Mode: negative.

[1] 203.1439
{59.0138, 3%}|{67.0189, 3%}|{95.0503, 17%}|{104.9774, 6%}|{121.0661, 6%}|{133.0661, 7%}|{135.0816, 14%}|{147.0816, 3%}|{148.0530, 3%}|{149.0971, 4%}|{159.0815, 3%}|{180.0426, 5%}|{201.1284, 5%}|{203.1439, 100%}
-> Composition C14H19O-; not identified further. Collision energy 27.5.
Peak formulas, by exact mass: 67.0189 C4H3O- | 95.0503 C6H7O- | 121.0661 C8H9O- | 133.0661 C9H9O- | 135.0816 C9H11O- | 147.0816 C10H11O- | 149.0971 C10H13O- | 159.0815 C11H11O- | 203.1439 C14H19O- precursor

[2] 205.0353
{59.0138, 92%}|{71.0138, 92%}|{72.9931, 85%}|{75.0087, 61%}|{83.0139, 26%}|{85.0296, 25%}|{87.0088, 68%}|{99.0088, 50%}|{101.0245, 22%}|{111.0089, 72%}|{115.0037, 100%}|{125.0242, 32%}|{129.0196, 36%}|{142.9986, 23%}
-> Composition C7H9O7-; not identified further. Collision energy 27.5.
Peak formulas, by exact mass: 59.0138 C2H3O2- | 71.0138 C3H3O2- | 72.9931 C2HO3- | 75.0087 C2H3O3- | 83.0139 C4H3O2- | 85.0296 C4H5O2- | 87.0088 C3H3O3- | 99.0088 C4H3O3- | 101.0245 C4H5O3- | 111.0089 C5H3O3- | 115.0037 C4H3O4- | 125.0242 C6H5O3- | 129.0196 C5H5O4- | 142.9986 C5H3O5-

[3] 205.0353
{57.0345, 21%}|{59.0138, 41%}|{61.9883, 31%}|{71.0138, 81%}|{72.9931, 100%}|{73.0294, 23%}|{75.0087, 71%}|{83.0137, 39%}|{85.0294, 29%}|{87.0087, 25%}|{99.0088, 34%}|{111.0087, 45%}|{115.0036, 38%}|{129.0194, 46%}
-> Ion formula probably C7H9O7-. Collision energy 27.5.
Peak formulas, by exact mass: 57.0345 C3H5O- | 59.0138 C2H3O2- | 71.0138 C3H3O2- | 72.9931 C2HO3- | 73.0294 C3H5O2- | 75.0087 C2H3O3- | 83.0137 C4H3O2- | 85.0294 C4H5O2- | 87.0087 C3H3O3- | 99.0088 C4H3O3- | 111.0087 C5H3O3- | 115.0036 C4H3O4- | 129.0194 C5H5O4-

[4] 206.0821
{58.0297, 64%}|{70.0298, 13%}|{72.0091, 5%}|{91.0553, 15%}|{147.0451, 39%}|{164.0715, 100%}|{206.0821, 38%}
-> Level 2: N-acetylphenylalanine | C11H13NO3 | [M-H]- | C(Cc1ccccc1)(NC(C)=O)C(=O)O. Collision energy 27.5.
Peak formulas, by exact mass: 58.0297 C2H4NO- | 70.0298 C3H4NO- | 72.0091 C2H2NO2- | 91.0553 C7H7- | 147.0451 C9H7O2- | 164.0715 C9H10NO2- | 206.0821 C11H12NO3- precursor

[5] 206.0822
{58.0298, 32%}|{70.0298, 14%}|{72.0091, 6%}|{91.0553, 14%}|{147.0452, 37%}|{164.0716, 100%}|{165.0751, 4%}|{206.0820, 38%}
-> Putatively N-acetylphenylalanine (C11H13NO3, [M-H]-): CC(=O)NC(Cc1ccccc1)C(=O)O. (Organic acids and derivatives / Carboxylic acids and derivatives). Collision energy 27.5.
Peak formulas, by exact mass: 58.0298 C2H4NO- | 70.0298 C3H4NO- | 72.0091 C2H2NO2- | 91.0553 C7H7- | 147.0452 C9H7O2- | 164.0716 C9H10NO2- | 206.0820 C11H12NO3- precursor

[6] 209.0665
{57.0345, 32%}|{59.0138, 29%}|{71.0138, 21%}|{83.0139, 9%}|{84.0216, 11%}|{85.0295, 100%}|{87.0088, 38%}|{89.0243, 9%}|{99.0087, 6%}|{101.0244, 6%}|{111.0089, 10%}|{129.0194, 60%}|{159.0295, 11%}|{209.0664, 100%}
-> C7H13O7-; most likely C7H14O7 as [M-H]-. No structure assigned. Collision energy 27.5.
Peak formulas, by exact mass: 57.0345 C3H5O- | 59.0138 C2H3O2- | 71.0138 C3H3O2- | 83.0139 C4H3O2- | 85.0295 C4H5O2- | 87.0088 C3H3O3- | 89.0243 C3H5O3- | 99.0087 C4H3O3- | 101.0244 C4H5O3- | 111.0089 C5H3O3- | 129.0194 C5H5O4- | 159.0295 C6H7O5- | 209.0664 C7H13O7- precursor
Ranked candidates for C7H14O7 [M-H]-: 2,4,5,6-tetrahydroxy-3-methoxyhexanoic acid, COC(C(O)C(=O)O)C(O)C(O)CO (in silico) (12%) | COC(CO)C(O)C(O)C(O)C(=O)O (in silico) (3%) | none of these (85%)

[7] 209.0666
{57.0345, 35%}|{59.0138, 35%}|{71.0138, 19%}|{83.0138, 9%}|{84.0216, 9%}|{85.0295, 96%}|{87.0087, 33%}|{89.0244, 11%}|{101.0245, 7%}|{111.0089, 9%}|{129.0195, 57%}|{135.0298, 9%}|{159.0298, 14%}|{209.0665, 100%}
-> C7H13O7-; most likely C7H14O7 as [M-H]-. No structure assigned. Collision energy 27.5.
Peak formulas, by exact mass: 57.0345 C3H5O- | 59.0138 C2H3O2- | 71.0138 C3H3O2- | 83.0138 C4H3O2- | 85.0295 C4H5O2- | 87.0087 C3H3O3- | 89.0244 C3H5O3- | 101.0245 C4H5O3- | 111.0089 C5H3O3- | 129.0195 C5H5O4- | 135.0298 C4H7O5- | 159.0298 C6H7O5- | 209.0665 C7H13O7- precursor
Ranked candidates for C7H14O7 [M-H]-: 2,4,5,6-tetrahydroxy-3-methoxyhexanoic acid, COC(C(O)C(=O)O)C(O)C(O)CO (in silico) (12%) | COC(CO)C(O)C(O)C(O)C(=O)O (in silico) (3%) | none of these (85%)

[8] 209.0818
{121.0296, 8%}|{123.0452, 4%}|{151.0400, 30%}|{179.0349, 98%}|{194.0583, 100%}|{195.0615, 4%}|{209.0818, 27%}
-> Composition C11H13O4-; not identified further. Collision energy 27.5.
Peak formulas, by exact mass: 121.0296 C7H5O2- | 123.0452 C7H7O2- | 151.0400 C8H7O3- | 179.0349 C9H7O4- | 194.0583 C10H10O4-• | 209.0818 C11H13O4- precursor

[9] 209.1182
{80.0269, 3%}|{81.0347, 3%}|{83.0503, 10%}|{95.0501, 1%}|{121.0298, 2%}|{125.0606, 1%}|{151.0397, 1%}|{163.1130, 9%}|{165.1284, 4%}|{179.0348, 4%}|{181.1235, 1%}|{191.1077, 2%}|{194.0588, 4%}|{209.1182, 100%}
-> Composition C12H17O3-; not identified further. Collision energy 27.5.
Peak formulas, by exact mass: 80.0269 C5H4O-• | 81.0347 C5H5O- | 83.0503 C5H7O- | 95.0501 C6H7O- | 121.0298 C7H5O2- | 125.0606 C7H9O2- | 151.0397 C8H7O3- | 163.1130 C11H15O- | 165.1284 C11H17O- | 181.1235 C11H17O2- | 191.1077 C12H15O2- | 209.1182 C12H17O3- precursor

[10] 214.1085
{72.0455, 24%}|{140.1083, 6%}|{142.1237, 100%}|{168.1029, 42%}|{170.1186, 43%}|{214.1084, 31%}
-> Composition C10H16NO4-; not identified further. Collision energy 27.5.
Peak formulas, by exact mass: 72.0455 C3H6NO- | 140.1083 C8H14NO- | 142.1237 C8H16NO- | 168.1029 C9H14NO2- | 170.1186 C9H16NO2- | 214.1084 C10H16NO4- precursor

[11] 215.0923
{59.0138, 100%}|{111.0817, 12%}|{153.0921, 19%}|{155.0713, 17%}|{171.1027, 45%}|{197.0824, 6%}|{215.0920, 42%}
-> Composition C10H15O5-; not identified further. Collision energy 27.5.
Peak formulas, by exact mass: 59.0138 C2H3O2- | 111.0817 C7H11O- | 153.0921 C9H13O2- | 155.0713 C8H11O3- | 171.1027 C9H15O3- | 197.0824 C10H13O4- | 215.0920 C10H15O5- precursor

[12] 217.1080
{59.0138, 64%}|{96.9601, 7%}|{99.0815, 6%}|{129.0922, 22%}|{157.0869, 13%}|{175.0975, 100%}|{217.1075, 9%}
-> Composition C10H17O5-; not identified further. Collision energy 27.5.
Peak formulas, by exact mass: 59.0138 C2H3O2- | 99.0815 C6H11O- | 129.0922 C7H13O2- | 157.0869 C8H13O3- | 175.0975 C8H15O4- | 217.1075 C10H17O5- precursor

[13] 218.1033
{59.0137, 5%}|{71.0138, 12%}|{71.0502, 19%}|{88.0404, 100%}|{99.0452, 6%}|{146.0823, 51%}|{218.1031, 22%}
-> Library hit: pantothenic acid; C9H17NO5; [M-H]-; CC(C)(CO)C(O)C(=O)NCCC(=O)O. (Organooxygen compounds). Collision energy 27.5.
Peak formulas, by exact mass: 59.0137 C2H3O2- acetate or sugar cross-ring ion | 71.0138 C3H3O2- | 71.0502 C4H7O- | 88.0404 C3H6NO2- | 99.0452 C5H7O2- | 146.0823 C6H12NO3- | 218.1031 C9H16NO5- precursor

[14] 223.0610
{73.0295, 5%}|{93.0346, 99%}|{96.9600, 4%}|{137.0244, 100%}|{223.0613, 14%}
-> C11H11O5-; most likely C11H12O5 as [M-H]-. No structure assigned. Collision energy 27.5.
Peak formulas, by exact mass: 73.0295 C3H5O2- | 93.0346 C6H5O- | 137.0244 C7H5O3- | 223.0613 C11H11O5- precursor

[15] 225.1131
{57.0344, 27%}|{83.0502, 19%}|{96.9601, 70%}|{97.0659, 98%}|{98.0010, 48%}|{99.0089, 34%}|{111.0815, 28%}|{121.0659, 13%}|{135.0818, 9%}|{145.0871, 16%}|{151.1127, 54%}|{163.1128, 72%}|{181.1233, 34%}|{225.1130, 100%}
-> C12H17O4-; most likely C12H18O4 as [M-H]-. No structure assigned. Collision energy 27.5.
Peak formulas, by exact mass: 57.0344 C3H5O- | 83.0502 C5H7O- | 97.0659 C6H9O- | 98.0010 C4H2O3-• | 99.0089 C4H3O3- | 111.0815 C7H11O- | 121.0659 C8H9O- | 135.0818 C9H11O- | 145.0871 C7H13O3- | 151.1127 C10H15O- | 163.1128 C11H15O- | 181.1233 C11H17O2- | 225.1130 C12H17O4- precursor

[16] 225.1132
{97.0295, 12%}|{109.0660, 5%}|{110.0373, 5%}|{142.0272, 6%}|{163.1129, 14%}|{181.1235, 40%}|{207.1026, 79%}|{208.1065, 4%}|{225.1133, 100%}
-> C12H17O4-; most likely C12H18O4 as [M-H]-. No structure assigned. Collision energy 27.5.
Peak formulas, by exact mass: 97.0295 C5H5O2- | 109.0660 C7H9O- | 163.1129 C11H15O- | 181.1235 C11H17O2- | 207.1026 C12H15O3- | 225.1133 C12H17O4- precursor
Ranked candidates for C12H18O4 [M-H]-: 7-(2-hydroxy-5-oxocyclopenten-1-yl)heptanoic acid, O=C(O)CCCCCCC1=C(O)CCC1=O (17%) | 6-(2-formyl-5-oxocyclopentyl)hexanoic acid, O=CC1CCC(=O)C1CCCCCC(=O)O (7%) | 7-(4-hydroxy-5-oxocyclopenten-1-yl)heptanoic acid, O=C(O)CCCCCCC1=CCC(O)C1=O (3%) | none of these (73%)

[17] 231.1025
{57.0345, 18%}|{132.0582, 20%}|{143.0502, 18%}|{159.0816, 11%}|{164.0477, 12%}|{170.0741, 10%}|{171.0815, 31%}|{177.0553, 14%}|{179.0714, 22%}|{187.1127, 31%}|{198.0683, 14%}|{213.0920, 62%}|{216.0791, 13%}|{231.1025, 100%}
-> Composition C14H15O3-; not identified further. Collision energy 27.5.
Peak formulas, by exact mass: 57.0345 C3H5O- | 132.0582 C9H8O-• | 143.0502 C10H7O- | 159.0816 C11H11O- | 164.0477 C9H8O3-• | 170.0741 C12H10O-• | 171.0815 C12H11O- | 177.0553 C10H9O3- | 179.0714 C10H11O3- | 187.1127 C13H15O- | 198.0683 C13H10O2-• | 213.0920 C14H13O2- | 216.0791 C13H12O3-• | 231.1025 C14H15O3- precursor

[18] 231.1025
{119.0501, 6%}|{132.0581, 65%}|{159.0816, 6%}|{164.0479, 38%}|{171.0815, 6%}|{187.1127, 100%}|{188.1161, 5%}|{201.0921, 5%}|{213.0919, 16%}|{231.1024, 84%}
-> Composition C14H15O3-; not identified further. Collision energy 27.5.
Peak formulas, by exact mass: 119.0501 C8H7O- | 132.0581 C9H8O-• | 159.0816 C11H11O- | 164.0479 C9H8O3-• | 171.0815 C12H11O- | 187.1127 C13H15O- | 201.0921 C13H13O2- | 213.0919 C14H13O2- | 231.1024 C14H15O3- precursor

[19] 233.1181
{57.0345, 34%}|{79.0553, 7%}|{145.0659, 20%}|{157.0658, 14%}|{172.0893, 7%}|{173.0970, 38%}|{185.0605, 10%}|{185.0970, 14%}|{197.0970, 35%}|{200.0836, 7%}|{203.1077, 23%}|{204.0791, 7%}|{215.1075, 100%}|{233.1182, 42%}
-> Composition C14H17O3-; not identified further. Collision energy 27.5.
Peak formulas, by exact mass: 57.0345 C3H5O- | 79.0553 C6H7- | 145.0659 C10H9O- | 157.0658 C11H9O- | 173.0970 C12H13O- | 185.0605 C12H9O2- | 185.0970 C13H13O- | 197.0970 C14H13O- | 203.1077 C13H15O2- | 215.1075 C14H15O2- | 233.1182 C14H17O3- precursor

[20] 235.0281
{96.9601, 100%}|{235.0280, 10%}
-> C8H11O6S-; most likely C8H12O6S as [M-H]-. No structure assigned. Collision energy 27.5.
Peak formulas, by exact mass: 96.9601 HO4S- | 235.0280 C8H11O6S- precursor

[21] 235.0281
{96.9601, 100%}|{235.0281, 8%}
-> C8H11O6S-; most likely C8H12O6S as [M-H]-. No structure assigned. Collision energy 27.5.
Peak formulas, by exact mass: 96.9601 HO4S- | 235.0281 C8H11O6S- precursor

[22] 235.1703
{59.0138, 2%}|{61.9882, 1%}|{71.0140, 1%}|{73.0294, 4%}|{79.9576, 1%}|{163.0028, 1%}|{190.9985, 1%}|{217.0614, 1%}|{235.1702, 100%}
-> Composition C15H23O2-; not identified further. Likely class: Prenol lipids. Collision energy 27.5.
Peak formulas, by exact mass: 59.0138 C2H3O2- | 71.0140 C3H3O2- | 73.0294 C3H5O2- | 235.1702 C15H23O2- precursor

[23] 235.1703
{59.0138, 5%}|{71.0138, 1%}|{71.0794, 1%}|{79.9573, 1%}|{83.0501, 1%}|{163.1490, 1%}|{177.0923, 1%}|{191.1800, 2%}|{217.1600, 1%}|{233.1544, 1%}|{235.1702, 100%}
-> Composition C15H23O2-; not identified further. Likely class: Fatty Acyls. Collision energy 27.5.
Peak formulas, by exact mass: 59.0138 C2H3O2- | 71.0138 C3H3O2- | 83.0501 C5H7O- | 163.1490 C12H19- | 177.0923 C11H13O2- | 217.1600 C15H21O- | 235.1702 C15H23O2- precursor

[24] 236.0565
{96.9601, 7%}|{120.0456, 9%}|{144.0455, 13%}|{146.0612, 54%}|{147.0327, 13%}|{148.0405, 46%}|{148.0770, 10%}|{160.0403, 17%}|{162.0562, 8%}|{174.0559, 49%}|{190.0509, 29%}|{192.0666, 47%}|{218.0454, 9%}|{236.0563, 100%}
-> Composition C11H10NO5-; not identified further. Collision energy 27.5.
Peak formulas, by exact mass: 120.0456 C7H6NO- | 144.0455 C9H6NO- | 146.0612 C9H8NO- | 147.0327 C8H5NO2-• | 148.0405 C8H6NO2- | 148.0770 C9H10NO- | 160.0403 C9H6NO2- | 162.0562 C9H8NO2- | 174.0559 C10H8NO2- | 190.0509 C10H8NO3- | 192.0666 C10H10NO3- | 236.0563 C11H10NO5- precursor

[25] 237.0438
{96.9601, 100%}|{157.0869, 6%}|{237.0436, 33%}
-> C8H13O6S-; most likely C8H14O6S as [M-H]-. No structure assigned. Collision energy 27.5.
Peak formulas, by exact mass: 96.9601 HO4S- | 157.0869 C8H13O3- | 237.0436 C8H13O6S- precursor

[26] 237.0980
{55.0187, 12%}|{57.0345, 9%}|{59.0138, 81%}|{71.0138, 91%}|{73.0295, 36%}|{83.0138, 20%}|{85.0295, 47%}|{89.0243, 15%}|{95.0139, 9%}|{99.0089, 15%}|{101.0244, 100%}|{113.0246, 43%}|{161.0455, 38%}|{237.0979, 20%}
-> Composition C9H17O7-; not identified further. Likely class: Organooxygen compounds. Collision energy 27.5.
Peak formulas, by exact mass: 55.0187 C3H3O- | 57.0345 C3H5O- | 59.0138 C2H3O2- | 71.0138 C3H3O2- | 73.0295 C3H5O2- | 83.0138 C4H3O2- | 85.0295 C4H5O2- | 89.0243 C3H5O3- | 95.0139 C5H3O2- | 99.0089 C4H3O3- | 101.0244 C4H5O3- | 113.0246 C5H5O3- | 161.0455 C6H9O5- | 237.0979 C9H17O7- precursor

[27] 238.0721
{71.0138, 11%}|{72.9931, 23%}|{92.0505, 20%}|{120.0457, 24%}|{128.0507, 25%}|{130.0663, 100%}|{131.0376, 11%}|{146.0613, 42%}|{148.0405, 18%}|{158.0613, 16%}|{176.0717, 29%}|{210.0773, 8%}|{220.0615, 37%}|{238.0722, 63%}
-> Composition C11H12NO5-; not identified further. Collision energy 27.5.
Peak formulas, by exact mass: 71.0138 C3H3O2- | 72.9931 C2HO3- | 92.0505 C6H6N- | 120.0457 C7H6NO- | 128.0507 C9H6N- | 130.0663 C9H8N- | 131.0376 C8H5NO-• | 146.0613 C9H8NO- | 148.0405 C8H6NO2- | 158.0613 C10H8NO- | 176.0717 C10H10NO2- | 210.0773 C10H12NO4- | 220.0615 C11H10NO4- | 238.0722 C11H12NO5- precursor

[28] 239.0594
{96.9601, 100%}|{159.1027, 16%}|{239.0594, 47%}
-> C8H15O6S-; most likely C8H16O6S as [M-H]-. No structure assigned. Collision energy 27.5.
Peak formulas, by exact mass: 96.9601 HO4S- | 159.1027 C8H15O3- | 239.0594 C8H15O6S- precursor

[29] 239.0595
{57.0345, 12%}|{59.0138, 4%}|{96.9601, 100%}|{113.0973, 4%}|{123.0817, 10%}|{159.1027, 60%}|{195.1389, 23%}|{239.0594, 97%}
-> C8H15O6S-; most likely C8H16O6S as [M-H]-. No structure assigned. Collision energy 27.5.
Peak formulas, by exact mass: 57.0345 C3H5O- | 59.0138 C2H3O2- | 96.9601 HO4S- | 113.0973 C7H13O- | 123.0817 C8H11O- | 159.1027 C8H15O3- | 239.0594 C8H15O6S- precursor

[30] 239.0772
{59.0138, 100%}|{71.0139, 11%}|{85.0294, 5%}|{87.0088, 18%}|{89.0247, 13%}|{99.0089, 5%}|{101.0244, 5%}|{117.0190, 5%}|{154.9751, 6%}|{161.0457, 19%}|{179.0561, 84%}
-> Composition C8H15O8-; not identified further. Likely class: Organooxygen compounds. Collision energy 27.5.
Peak formulas, by exact mass: 59.0138 C2H3O2- | 71.0139 C3H3O2- | 85.0294 C4H5O2- | 87.0088 C3H3O3- | 89.0247 C3H5O3- | 99.0089 C4H3O3- | 101.0244 C4H5O3- | 117.0190 C4H5O4- | 161.0457 C6H9O5- | 179.0561 C6H11O6-

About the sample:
Source given for the study: Helianthus annuus
MS platform: Q Exactive
Project: Reference metabolome of Helianthus annuus, several tissues, redundant spectra removed
